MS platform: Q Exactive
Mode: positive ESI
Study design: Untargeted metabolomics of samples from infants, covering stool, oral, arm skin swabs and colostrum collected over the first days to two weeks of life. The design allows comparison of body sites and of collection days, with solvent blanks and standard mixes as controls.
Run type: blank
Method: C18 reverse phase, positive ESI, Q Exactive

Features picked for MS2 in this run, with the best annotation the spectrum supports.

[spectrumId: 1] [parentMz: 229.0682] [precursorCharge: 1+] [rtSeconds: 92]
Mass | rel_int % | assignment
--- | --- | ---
67.055 | 5 | C5H7+ (C3H7NaO6 lost)
84.960 | 3 | 
109.102 | 5 | 
128.951 | 5 | 
149.060 | 4 | 
163.940 | 11 | 
197.042 | 100 | C7H10NaO5+ (CH4O lost)
198.045 | 9 | 
229.068 | 46 | C8H14NaO6+ (precursor)
$$$$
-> Ion C8H14NaO6+, likely [M+Na]+ of C8H14O6; structure open. Confidence 0.96.

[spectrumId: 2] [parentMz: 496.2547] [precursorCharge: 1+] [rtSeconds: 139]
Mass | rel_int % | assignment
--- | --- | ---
107.049 | 100 | C7H7O+
124.925 | 3 | 
133.065 | 19 | C9H9O+
147.080 | 6 | C10H11O+
161.096 | 4 | 
184.170 | 46 | C11H22NO+
185.172 | 4 | 
187.112 | 25 | C13H15O+
281.152 | 18 | 
282.158 | 4 | 
360.195 | 3 | 
437.174 | 3 | 
483.904 | 3 | 
$$$$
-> Composition C25H38NO9+; not identified further. Confidence 1.00.

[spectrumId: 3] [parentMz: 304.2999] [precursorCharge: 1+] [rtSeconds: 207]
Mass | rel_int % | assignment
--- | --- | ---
58.066 | 20 | C3H8N+
66.063 | 4 | 
75.907 | 4 | 
84.960 | 4 | 
89.023 | 21 | 
90.977 | 25 | 
91.054 | 44 | C7H7+
107.967 | 7 | 
113.060 | 18 | 
133.065 | 5 | 
163.015 | 4 | 
208.229 | 5 | 
212.238 | 22 | C14H30N+ (C7H8 lost)
293.083 | 4 | 
301.053 | 4 | 
304.299 | 100 | C21H38N+ (precursor)
$$$$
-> Composition C21H38N+; not identified further. Class: Benzene and substituted derivatives. Confidence 1.00.

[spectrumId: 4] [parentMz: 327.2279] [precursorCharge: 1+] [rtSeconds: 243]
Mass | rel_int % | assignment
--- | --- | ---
89.060 | 4 | 
95.016 | 4 | 
98.984 | 8 | 
111.044 | 3 | 
121.101 | 11 | C9H13+
134.096 | 4 | 
148.112 | 7 | C10H14N+ (C7H17NO4 lost)
149.096 | 8 | C10H13O+ (C7H18N2O3 lost)
167.106 | 12 | C10H15O2+ (C7H16N2O2 lost)
176.108 | 16 | C11H14NO+ (C6H17NO3 lost)
194.118 | 100 | C11H16NO2+ (C6H15NO2 lost)
195.121 | 14 | 
212.128 | 28 | C11H18NO3+ (C6H13NO lost)
250.179 | 7 | C15H24NO2+ (C2H7NO2 lost)
268.191 | 20 | C15H26NO3+ (C2H5NO lost)
$$$$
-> Ion C17H31N2O4+, likely [M+NH4]+ of C17H27NO4; structure open. Confidence 0.98.

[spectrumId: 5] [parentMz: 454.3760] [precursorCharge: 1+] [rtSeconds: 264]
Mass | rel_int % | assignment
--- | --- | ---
57.070 | 21 | C4H9+
59.050 | 24 | C3H7O+
71.086 | 16 | C5H11+
73.065 | 4 | 
85.101 | 19 | C6H13+
87.044 | 3 | 
89.060 | 100 | C4H9O2+
90.063 | 4 | 
97.101 | 4 | 
117.091 | 7 | C6H13O2+
133.086 | 49 | C6H13O3+
177.112 | 15 | C8H17O4+
195.122 | 4 | 
243.232 | 3 | 
266.138 | 4 | 
283.175 | 22 | C12H27O7+ (C11H25N lost)
437.349 | 11 | C23H49O7+ (NH3 lost)
438.351 | 4 | 
447.347 | 5 | 
$$$$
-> Ion C23H52NO7+, likely [M+NH4]+ of C23H48O7; structure open. Class: Organooxygen compounds. Confidence 0.91.
Possible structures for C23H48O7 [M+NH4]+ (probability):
  CCCCCCCCCCCOCCOCCOCCOCCOCCOCCO (0.13)
  CCCCCCCCCC(C)OCCOCCOCCOCCOCCOCCO (in silico) (0.11)
  CCCCCCC(CCCC)OCCOCCOCCOCCOCCOCCO (0.03)
  CCCCCCCCC(CC)OCCOCCOCCOCCOCCOCCO (in silico) (0.03)
  something else (0.70)

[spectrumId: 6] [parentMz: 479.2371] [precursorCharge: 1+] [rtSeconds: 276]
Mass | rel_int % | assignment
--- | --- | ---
80.948 | 14 | 
81.070 | 11 | C6H9+
84.044 | 4 | 
89.060 | 5 | C4H9O2+
90.977 | 15 | 
97.044 | 3 | 
123.117 | 52 | C9H15+
141.016 | 76 | C4H6NaO4+
142.019 | 3 | 
216.923 | 4 | 
263.125 | 100 | 
264.128 | 7 | 
265.105 | 3 | 
310.126 | 92 | C13H21NNaO6+ (C9H15NO2 lost)
311.129 | 18 | 
385.236 | 22 | C19H33N2O6+ (C3H3NaO2 lost)
432.237 | 39 | 
433.240 | 17 | 
458.422 | 3 | 
479.237 | 58 | C22H36N2NaO8+ (precursor)
$$$$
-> Ion C22H36N2NaO8+, likely [M+Na]+ of C22H36N2O8; structure open. Class: Prenol lipids. Confidence 0.91.

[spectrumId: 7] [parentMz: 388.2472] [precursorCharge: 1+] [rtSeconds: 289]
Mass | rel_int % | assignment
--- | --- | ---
57.070 | 1 | C4H9+
71.086 | 3 | C5H11+
80.948 | 2 | 
89.060 | 2 | 
90.977 | 3 | 
102.987 | 2 | 
149.096 | 2 | C10H13O+
176.107 | 7 | C11H14NO+
184.889 | 4 | 
194.117 | 16 | C11H16NO2+ (C10H19NaO2 lost)
209.767 | 1 | 
210.214 | 2 | 
212.128 | 3 | C11H18NO3+ (C10H17NaO lost)
252.876 | 2 | 
276.120 | 11 | C13H19NNaO4+ (C8H16 lost)
277.125 | 3 | 
278.894 | 2 | 
388.246 | 100 | C21H35NNaO4+ (precursor)
$$$$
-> Ion C21H35NNaO4+, likely [M+Na]+ of C21H35NO4; structure open. Another ion of the same compound would help confirm this. Confidence 0.90.

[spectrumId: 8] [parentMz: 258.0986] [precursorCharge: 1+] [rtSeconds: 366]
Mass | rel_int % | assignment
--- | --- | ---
66.034 | 7 | C4H4N+ (C8H8N4O2 lost)
67.030 | 10 | C3H3N2+ (C9H9N3O2 lost)
89.060 | 5 | 
101.135 | 5 | 
107.060 | 71 | C6H7N2+ (C6H5N3O2 lost)
134.071 | 10 | C7H8N3+ (C5H4N2O2 lost)
161.970 | 11 | 
173.083 | 5 | C9H9N4+ (C3H3NO2 lost)
212.106 | 21 | 
217.963 | 7 | 
241.095 | 48 | C12H11N5O+•
258.098 | 100 | C12H12N5O2+ (precursor)
$$$$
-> Ion C12H12N5O2+, likely [M+H]+ of C12H11N5O2; structure open. Class: Benzene and substituted derivatives. Confidence 0.97.
Possible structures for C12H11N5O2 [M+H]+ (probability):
  (4,6-dimethylpyrimidin-2-yl)-(4-nitrophenyl)diazene, Cc1cc(C)nc(N=Nc2ccc([N+](=O)[O-])cc2)n1 (0.30)
  4-[(4-nitrophenyl)diazenyl]benzene-1,3-diamine, Nc1ccc(N=Nc2ccc([N+](=O)[O-])cc2)c(N)c1 (0.07)
  Cc1cc(C)nc(N=Nc2ccccc2[N+](=O)[O-])n1 (in silico) (0.03)
  something else (0.60)

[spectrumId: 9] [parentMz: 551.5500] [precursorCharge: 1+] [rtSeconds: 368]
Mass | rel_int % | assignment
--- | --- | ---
51.956 | 5 | 
102.007 | 6 | 
229.015 | 6 | 
268.262 | 33 | C17H34NO+
281.294 | 16 | C18H37N2+
282.279 | 100 | C18H36NO+
283.282 | 12 | 
289.113 | 7 | 
295.310 | 33 | C19H39N2+
296.293 | 75 | 
297.298 | 10 | 
299.307 | 8 | C18H39N2O+
310.311 | 12 | C20H40NO+
313.319 | 8 | 
$$$$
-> Ion C35H71N2O2+, likely [M+H]+ of C35H70N2O2; structure open. Confidence 0.97.
Possible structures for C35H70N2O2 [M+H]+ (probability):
  N-[2-(hexadecanoylamino)ethyl]heptadecanamide, CCCCCCCCCCCCCCCCC(=O)NCCNC(=O)CCCCCCCCCCCCCCC (0.53)
  N-[3-(hexadecanoylamino)propyl]hexadecanamide, CCCCCCCCCCCCCCCC(=O)NCCCNC(=O)CCCCCCCCCCCCCCC (0.08)
  something else (0.39)
